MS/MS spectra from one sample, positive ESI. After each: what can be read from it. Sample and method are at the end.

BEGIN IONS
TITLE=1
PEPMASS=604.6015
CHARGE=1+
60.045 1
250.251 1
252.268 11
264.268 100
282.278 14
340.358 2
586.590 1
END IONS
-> Level 3: Cer 18:1;O2/22:0 | C40H79NO3 | [M+H-H2O]+. RT 1344 s. CE 27.5.
Peak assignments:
m/z 282.278 C18H36NO+
m/z 264.268 C18H34N+
m/z 252.268 C17H34N+

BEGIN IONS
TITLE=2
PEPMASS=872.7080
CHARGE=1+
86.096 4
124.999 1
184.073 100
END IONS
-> C50H99NO8P+; most likely C50H98NO8P as [M+H]+. No structure assigned. Class: Glycerophospholipids. Confidence 1.00. RT 1344 s. CE 27.5.

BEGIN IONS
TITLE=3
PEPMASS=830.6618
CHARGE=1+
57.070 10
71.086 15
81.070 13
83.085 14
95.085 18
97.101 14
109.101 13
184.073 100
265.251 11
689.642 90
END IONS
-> Composition C47H93NO8P+; not identified further. Class: Glycerophospholipids. Confidence 0.99. RT 1347 s. CE 27.5.
Peak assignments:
m/z 689.642 C45H85O4+ loss of C2H8NO4P
m/z 265.251 C18H33O+
m/z 109.101 C8H13+
m/z 97.101 C7H13+
m/z 95.085 C7H11+
m/z 83.085 C6H11+
m/z 81.070 C6H9+
m/z 71.086 C5H11+
m/z 57.070 C4H9+

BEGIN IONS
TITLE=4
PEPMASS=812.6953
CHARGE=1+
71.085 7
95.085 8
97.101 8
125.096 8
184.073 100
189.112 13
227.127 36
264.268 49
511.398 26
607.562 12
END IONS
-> Lipid: HexCer 18:1;O2/24:0 (C48H93NO8, [M+H]+). RT 1347 s. CE 27.5.
Peak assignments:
m/z 511.398 C30H55O6+
m/z 264.268 C18H34N+
m/z 227.127 C12H19O4+
m/z 189.112 C9H17O4+
m/z 125.096 C8H13O+
m/z 97.101 C7H13+
m/z 95.085 C7H11+
m/z 71.085 C5H11+

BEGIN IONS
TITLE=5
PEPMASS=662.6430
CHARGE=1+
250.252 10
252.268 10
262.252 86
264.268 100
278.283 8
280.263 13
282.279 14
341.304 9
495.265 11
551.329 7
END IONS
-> Level 3: Cer 43:2;O2 | C43H83NO3 | [M+H]+. RT 1348 s. CE 27.5.
Peak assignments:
m/z 341.304 C21H41O3+
m/z 282.279 C18H36NO+
m/z 280.263 C18H34NO+
m/z 278.283 C19H36N+
m/z 264.268 C18H34N+
m/z 262.252 C18H32N+
m/z 252.268 C17H34N+
m/z 250.252 C17H32N+

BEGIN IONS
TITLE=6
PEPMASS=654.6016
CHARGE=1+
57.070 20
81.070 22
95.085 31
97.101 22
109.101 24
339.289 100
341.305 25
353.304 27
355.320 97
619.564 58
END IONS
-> C40H80NO5+; most likely C40H76O5 as [M+NH4]+. No structure assigned. Class: Glycerolipids. Confidence 0.99. RT 1348 s. CE 27.5.
Peak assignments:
m/z 619.564 C40H75O4+ loss of H2O + NH3
m/z 355.320 C22H43O3+
m/z 353.304 C22H41O3+
m/z 341.305 C21H41O3+
m/z 339.289 C21H39O3+
m/z 109.101 C8H13+
m/z 97.101 C7H13+
m/z 95.085 C7H11+
m/z 81.070 C6H9+
m/z 57.070 C4H9+

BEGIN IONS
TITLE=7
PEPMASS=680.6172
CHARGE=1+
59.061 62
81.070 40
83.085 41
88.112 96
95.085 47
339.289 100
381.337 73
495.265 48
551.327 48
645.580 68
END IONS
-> Composition C42H82NO5+; not identified further. Class: Glycerolipids. Confidence 1.00. RT 1348 s. CE 27.5.
Peak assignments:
m/z 645.580 C42H77O4+ loss of H2O + NH3
m/z 381.337 C24H45O3+
m/z 339.289 C21H39O3+
m/z 95.085 C7H11+
m/z 83.085 C6H11+
m/z 81.070 C6H9+

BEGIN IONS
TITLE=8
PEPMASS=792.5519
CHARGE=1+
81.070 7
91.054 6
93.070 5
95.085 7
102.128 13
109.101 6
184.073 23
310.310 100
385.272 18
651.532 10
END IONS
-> Composition C45H79NO8P+; not identified further. Class: Glycerophospholipids. Confidence 0.99. RT 1349 s. CE 27.5.
Peak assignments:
m/z 385.272 C25H37O3+
m/z 310.310 C20H40NO+
m/z 109.101 C8H13+
m/z 102.128 C6H16N+
m/z 95.085 C7H11+
m/z 93.070 C7H9+
m/z 91.054 C7H7+
m/z 81.070 C6H9+

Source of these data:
MS platform: Thermo Q Exactive Orbitrap
Study design: Heart lipidomics of wild type and CHCHD10 S55L heterozygous knock-in mice fed a control or high fat diet from in utero until 75 days. The study tests how high fat diet alters the heart lipid profile in mutant versus wild type mice.
Sample: method: positive mode; run type: pooled QC; genotype: CHCHD10 S55L Het; treatment: Control Diet; chromatography: Reversed phase; Imtakt Cadenza CD-C18 (150 x 2.1mm, 3um)
Title: Effect of high fat diet on heart lipidome in CHCHD10 mutant mice
